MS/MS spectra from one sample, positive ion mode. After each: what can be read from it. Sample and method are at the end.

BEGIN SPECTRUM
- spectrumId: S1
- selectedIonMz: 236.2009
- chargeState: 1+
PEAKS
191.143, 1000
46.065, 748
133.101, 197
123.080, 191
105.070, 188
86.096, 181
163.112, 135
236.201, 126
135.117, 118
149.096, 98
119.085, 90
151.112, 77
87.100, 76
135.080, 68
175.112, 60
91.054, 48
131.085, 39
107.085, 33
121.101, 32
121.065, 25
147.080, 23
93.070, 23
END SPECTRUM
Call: Likely formula C15H25NO ([M+H]+, ion C15H26NO+). (p = 0.96). It comes off at 55 s. CE 35.

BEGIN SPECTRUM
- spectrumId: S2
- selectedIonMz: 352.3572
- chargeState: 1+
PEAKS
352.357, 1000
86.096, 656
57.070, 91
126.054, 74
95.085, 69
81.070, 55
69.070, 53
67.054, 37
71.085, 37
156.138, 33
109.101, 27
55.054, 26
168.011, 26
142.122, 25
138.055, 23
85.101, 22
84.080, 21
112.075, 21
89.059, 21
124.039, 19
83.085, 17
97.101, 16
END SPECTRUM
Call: Likely formula C23H45NO ([M+H]+, ion C23H46NO+). (p = 0.93). It comes off at 55 s. CE 35.
Possible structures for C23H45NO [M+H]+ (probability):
- 1-piperidin-1-yloctadecan-1-one, CCCCCCCCCCCCCCCCCC(=O)N1CCCCC1 (in silico), p=0.13
- other, p=0.87

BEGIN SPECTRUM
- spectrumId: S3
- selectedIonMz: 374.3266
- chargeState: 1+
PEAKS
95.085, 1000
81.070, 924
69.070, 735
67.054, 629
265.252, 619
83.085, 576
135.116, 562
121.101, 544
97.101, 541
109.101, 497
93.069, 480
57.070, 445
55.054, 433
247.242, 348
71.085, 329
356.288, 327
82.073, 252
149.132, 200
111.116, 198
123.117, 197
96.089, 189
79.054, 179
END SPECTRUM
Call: C21H40O4, [M+NH4]+: MG 18:1 or an isomer (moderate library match). The chain is known only by its carbons and double bonds. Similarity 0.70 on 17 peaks. It comes off at 59 s. CE 35.

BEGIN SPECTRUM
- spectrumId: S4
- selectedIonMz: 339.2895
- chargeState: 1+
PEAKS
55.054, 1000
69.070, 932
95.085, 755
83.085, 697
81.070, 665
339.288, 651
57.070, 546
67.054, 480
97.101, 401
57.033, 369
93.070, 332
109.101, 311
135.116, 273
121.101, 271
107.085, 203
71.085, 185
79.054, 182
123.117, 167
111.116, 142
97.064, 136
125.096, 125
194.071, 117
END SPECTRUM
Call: Likely formula C21H40O4 ([M+H-H2O]+, ion C21H39O3+). (p = 0.97). It comes off at 59 s. CE 35.

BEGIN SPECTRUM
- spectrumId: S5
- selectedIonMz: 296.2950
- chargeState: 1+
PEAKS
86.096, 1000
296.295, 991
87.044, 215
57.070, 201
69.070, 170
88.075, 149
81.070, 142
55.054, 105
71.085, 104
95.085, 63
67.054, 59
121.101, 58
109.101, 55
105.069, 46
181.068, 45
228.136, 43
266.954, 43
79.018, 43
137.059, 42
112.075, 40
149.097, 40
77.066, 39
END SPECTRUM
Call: Likely formula C19H37NO ([M+H]+, ion C19H38NO+). (p = 0.93). It comes off at 56 s. CE 35.

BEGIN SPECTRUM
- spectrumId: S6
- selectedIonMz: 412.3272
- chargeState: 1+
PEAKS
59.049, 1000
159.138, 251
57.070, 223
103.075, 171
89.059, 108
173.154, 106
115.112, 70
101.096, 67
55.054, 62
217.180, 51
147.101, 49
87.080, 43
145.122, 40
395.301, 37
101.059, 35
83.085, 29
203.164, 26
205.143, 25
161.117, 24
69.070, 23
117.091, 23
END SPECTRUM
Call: Likely formula C20H42O7 ([M+NH4]+, ion C20H46NO7+). Class: Organooxygen compounds. (p = 0.96). It comes off at 59 s. CE 35.

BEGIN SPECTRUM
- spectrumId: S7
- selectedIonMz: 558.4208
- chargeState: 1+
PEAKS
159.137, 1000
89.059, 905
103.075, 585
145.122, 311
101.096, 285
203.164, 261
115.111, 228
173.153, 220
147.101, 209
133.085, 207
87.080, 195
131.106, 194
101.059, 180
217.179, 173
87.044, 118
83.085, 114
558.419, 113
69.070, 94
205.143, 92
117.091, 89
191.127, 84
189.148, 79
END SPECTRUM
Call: Peaks explained: 159.137 C9H19O2+, 103.075 C5H11O2+, 89.059 C4H9O2+. Likely formula C27H56O10 ([M+NH4]+, ion C27H60NO10+). Class: Organooxygen compounds. (p = 0.92). It comes off at 61 s. CE 35.
Possible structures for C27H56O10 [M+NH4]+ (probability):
- CCCCCOCCOCCOCCOCCOCCOCCOCCOCCOCCOCCCC, p=0.11
- other, p=0.89

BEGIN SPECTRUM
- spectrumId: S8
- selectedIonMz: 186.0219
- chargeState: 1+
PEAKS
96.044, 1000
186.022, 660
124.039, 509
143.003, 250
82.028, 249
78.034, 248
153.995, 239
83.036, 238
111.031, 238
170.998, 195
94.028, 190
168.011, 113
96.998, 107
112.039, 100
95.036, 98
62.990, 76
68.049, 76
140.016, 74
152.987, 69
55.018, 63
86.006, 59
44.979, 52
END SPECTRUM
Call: Composition C7H8NO3S+; not identified further. (p = 0.99). It comes off at 54 s. CE 35.

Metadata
Organism: Homo sapiens
Mass spectrometer: Thermo Orbitrap Fusion Lumos Tribrid
This injection: treatment: CD19 CAR T cell therapy; method: HILIC positive; time: day 28 after CAR T infusion; clinical group: leukemia, short-term responder to CD19 CAR T therapy; material: bone marrow serum; sample source: Bone marrow serum
Data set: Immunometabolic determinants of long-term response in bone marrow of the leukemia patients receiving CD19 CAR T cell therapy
